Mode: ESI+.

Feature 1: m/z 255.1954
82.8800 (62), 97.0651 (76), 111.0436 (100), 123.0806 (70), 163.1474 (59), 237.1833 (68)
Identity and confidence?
Fragment formulas: 163.1474 C12H19+, 123.0806 C8H11O+, 111.0436 C6H7O2+, 97.0651 C6H9O+. Composition C15H27O3+; not identified further. tR 118 s. Energy setting: 30.
Ranked candidates for C15H26O3 [M+H]+: 3-decylidene-4-hydroxy-5-methyloxolan-2-one, CCCCCCCCCC=C1C(=O)OC(C)C1O 0.10; Xylariterpenoid I, CC1=CCC2(O)CC1C2(C)CCC(O)C(C)(C)O 0.09; 5-hexyl-2-hydroxy-2-pentyluran-3-one, CCCCCCC1=CC(=O)C(O)(CCCCC)O1 0.05; not listed 0.76

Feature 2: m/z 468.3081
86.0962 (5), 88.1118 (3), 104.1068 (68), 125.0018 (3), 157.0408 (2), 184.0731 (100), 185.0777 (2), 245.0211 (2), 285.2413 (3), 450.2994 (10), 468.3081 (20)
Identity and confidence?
Assigned ions: 184.0731 C5H15NO4P+, 104.1068 C5H14NO+, 86.0962 C5H12N+. LPC 14:0, C22H46NO7P, [M+H]+; lysophosphatidylcholine by its class-specific fragments. tR 117 s. Energy setting: 30.

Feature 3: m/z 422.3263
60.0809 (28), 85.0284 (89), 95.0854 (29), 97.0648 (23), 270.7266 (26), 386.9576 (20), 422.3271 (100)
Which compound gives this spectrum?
Fragments: 95.0854 C7H11+, 85.0284 C4H5O2+, 60.0809 C3H10N+. Composition C25H44NO4+; not identified further. tR 116 s. Energy setting: 30.

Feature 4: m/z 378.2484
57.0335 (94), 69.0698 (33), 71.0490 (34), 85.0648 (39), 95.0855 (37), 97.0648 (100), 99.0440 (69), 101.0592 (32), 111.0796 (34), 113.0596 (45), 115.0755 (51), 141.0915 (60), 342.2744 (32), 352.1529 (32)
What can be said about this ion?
Fragments: 141.0915 C8H13O2+, 99.0440 C5H7O2+, 97.0648 C6H9O+, 57.0335 C3H5O+. C18H36NO7+; most likely C18H32O7 as [M+NH4]+. No structure assigned. tR 121 s. Energy setting: 30.
Ranked candidates for C18H32O7 [M+NH4]+: C=CCOCC(O)COCC(COCC=C)OCC(O)COCC=C 0.18; C=CCOC(COCC1COC(C)(C)O1)COCC1COC(C)(C)O1 0.06; C=CCOCC(COCC1COC(C)(C)O1)OCC1COC(C)(C)O1 0.04; not listed 0.72

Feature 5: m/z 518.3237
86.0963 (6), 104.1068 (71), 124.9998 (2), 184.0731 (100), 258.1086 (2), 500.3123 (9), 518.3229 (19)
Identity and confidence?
Fragments: 184.0731 C5H15NO4P+, 104.1068 C5H14NO+. Fragments are those of a lysophosphatidylcholine. Mass fits LPC 18:3, C26H48NO7P, as [M+H]+. tR 121 s. Energy setting: 30.

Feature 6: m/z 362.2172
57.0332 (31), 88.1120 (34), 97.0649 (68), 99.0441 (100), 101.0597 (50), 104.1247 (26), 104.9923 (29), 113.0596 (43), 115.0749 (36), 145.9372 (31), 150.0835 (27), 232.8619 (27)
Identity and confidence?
Fragment formulas: 115.0749 C6H11O2+, 113.0596 C6H9O2+, 101.0597 C5H9O2+, 99.0441 C5H7O2+, 97.0649 C6H9O+, 57.0332 C3H5O+. Composition C17H32NO7+; not identified further. tR 121 s. Energy setting: 30.

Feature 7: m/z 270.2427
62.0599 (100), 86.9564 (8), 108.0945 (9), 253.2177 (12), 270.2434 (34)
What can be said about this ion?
Composition C16H32NO2+; not identified further. tR 121 s. Energy setting: 30.

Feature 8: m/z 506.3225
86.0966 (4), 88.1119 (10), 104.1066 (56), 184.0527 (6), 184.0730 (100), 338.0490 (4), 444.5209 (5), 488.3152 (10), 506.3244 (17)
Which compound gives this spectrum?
Main product ions: 184.0730 C5H15NO4P+, 104.1066 C5H14NO+, 88.1119 C5H14N+, 86.0966 C5H12N+. lysophosphatidylcholine; LPC 17:2; C25H48NO7P; [M+H]+. tR 119 s. Energy setting: 30.

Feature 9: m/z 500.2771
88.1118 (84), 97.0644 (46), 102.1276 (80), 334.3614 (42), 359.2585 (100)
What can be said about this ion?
Fragment formulas: 102.1276 C6H16N+, 88.1118 C5H14N+. LPE 20:5, C25H42NO7P, [M+H]+; lysophosphatidylethanolamine by its class-specific fragments. tR 121 s. Energy setting: 30.

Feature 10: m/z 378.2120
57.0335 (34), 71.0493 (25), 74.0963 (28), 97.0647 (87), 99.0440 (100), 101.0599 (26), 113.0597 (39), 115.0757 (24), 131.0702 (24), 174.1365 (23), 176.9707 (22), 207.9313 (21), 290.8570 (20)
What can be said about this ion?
Fragments: 99.0440 C5H7O2+, 97.0647 C6H9O+. Ion formula probably C17H32NO8+. tR 123 s. Energy setting: 30.

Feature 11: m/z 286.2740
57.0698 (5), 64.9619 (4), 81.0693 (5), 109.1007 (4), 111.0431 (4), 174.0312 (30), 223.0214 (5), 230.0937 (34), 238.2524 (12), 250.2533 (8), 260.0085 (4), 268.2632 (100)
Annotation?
Fragments: 268.2632 C17H34NO+, 250.2533 C17H32N+, 238.2524 C16H32N+. C17H36NO2+; most likely C17H35NO2 as [M+H]+. No structure assigned. tR 120 s. Energy setting: 30.

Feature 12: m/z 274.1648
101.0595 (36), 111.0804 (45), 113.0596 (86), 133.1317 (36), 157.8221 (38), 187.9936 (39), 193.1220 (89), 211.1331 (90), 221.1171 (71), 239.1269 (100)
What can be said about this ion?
Assigned ions: 239.1269 C13H19O4+, 221.1171 C13H17O3+, 211.1331 C12H19O3+, 193.1220 C12H17O2+, 113.0596 C6H9O2+, 111.0804 C7H11O+. C13H24NO5+; most likely C13H20O5 as [M+NH4]+. No structure assigned. tR 123 s. Energy setting: 30.

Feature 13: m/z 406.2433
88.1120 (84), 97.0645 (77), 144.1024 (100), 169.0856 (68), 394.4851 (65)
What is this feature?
Peaks explained: 144.1024 C7H14NO2+, 97.0645 C6H9O+, 88.1120 C5H14N+. Composition C19H36NO8+; not identified further. tR 123 s. Energy setting: 30.

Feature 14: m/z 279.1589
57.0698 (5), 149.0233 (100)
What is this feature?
Peaks explained: 149.0233 C8H5O3+, 57.0698 C4H9+. C16H23O4+; most likely C16H22O4 as [M+H]+. No structure assigned. tR 118 s. Energy setting: 30.
Ranked candidates for C16H22O4 [M+H]+: Dibutyl phthalate, CCCCOC(=O)c1ccccc1C(=O)OCCCC 0.26; Butyl isobutyl phthalate, CCCCOC(=O)c1ccccc1C(=O)OCC(C)C 0.07; Octyl hydrogen phthalate, CCCCCCCCOC(=O)c1ccccc1C(=O)O 0.04; not listed 0.63

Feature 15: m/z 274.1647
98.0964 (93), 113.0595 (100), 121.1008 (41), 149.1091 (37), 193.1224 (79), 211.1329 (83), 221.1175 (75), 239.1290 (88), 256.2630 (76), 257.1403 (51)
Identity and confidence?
Assigned ions: 221.1175 C13H17O3+, 211.1329 C12H19O3+, 193.1224 C12H17O2+, 121.1008 C9H13+, 113.0595 C6H9O2+. Composition C13H24NO5+; not identified further. tR 117 s. Energy setting: 30.

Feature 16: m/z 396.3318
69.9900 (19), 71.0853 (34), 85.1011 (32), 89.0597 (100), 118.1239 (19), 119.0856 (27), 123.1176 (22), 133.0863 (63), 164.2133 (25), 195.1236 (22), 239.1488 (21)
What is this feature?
Fragments: 133.0863 C6H13O3+, 123.1176 C9H15+, 119.0856 C9H11+, 89.0597 C4H9O2+, 85.1011 C6H13+, 71.0853 C5H11+. C20H46NO6+; most likely C20H42O6 as [M+NH4]+. No structure assigned. tR 120 s. Energy setting: 30.
Ranked candidates for C20H42O6 [M+NH4]+: 2-[2-[2-[2-(2-decoxyethoxy)ethoxy]ethoxy]ethoxy]ethanol, CCCCCCCCCCOCCOCCOCCOCCOCCO 0.14; CCCCCCCCC(C)OCCOCCOCCOCCOCCO 0.13; CCCCCCC(C)CCOCCOCCOCCOCCOCCO 0.04; CCCCCCCC(CC)OCCOCCOCCOCCOCCO 0.03; not listed 0.66

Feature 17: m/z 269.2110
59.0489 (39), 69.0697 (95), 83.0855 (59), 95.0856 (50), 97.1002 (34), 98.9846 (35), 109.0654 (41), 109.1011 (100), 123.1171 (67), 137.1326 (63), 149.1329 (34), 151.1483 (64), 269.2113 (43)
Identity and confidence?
Fragments: 123.1171 C9H15+, 109.1011 C8H13+, 69.0697 C5H9+. Composition C16H29O3+; not identified further. tR 119 s. Energy setting: 30.

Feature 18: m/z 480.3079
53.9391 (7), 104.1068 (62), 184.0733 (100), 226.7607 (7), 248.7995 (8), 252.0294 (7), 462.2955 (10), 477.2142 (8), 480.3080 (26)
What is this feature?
Fragment formulas: 184.0733 C5H15NO4P+, 104.1068 C5H14NO+. Lipid: LPC 15:1 (C23H46NO7P, [M+H]+). tR 115 s. Energy setting: 30.

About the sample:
Species: Caenorhabditis elegans
Acquired on: Thermo Orbitrap ID-X Tribrid
Sample: time: day 1 adult; genotype: wild type; method: positive mode lipidomics, C18; material: whole worms (day 1 adults); medium: NGM plates with OP50, 51 mM NaCl; chromatography: Reversed phase; Thermo Accucore Vanquish C18+ UHPLC (100 x 2.1mm, 1.5um)
Title: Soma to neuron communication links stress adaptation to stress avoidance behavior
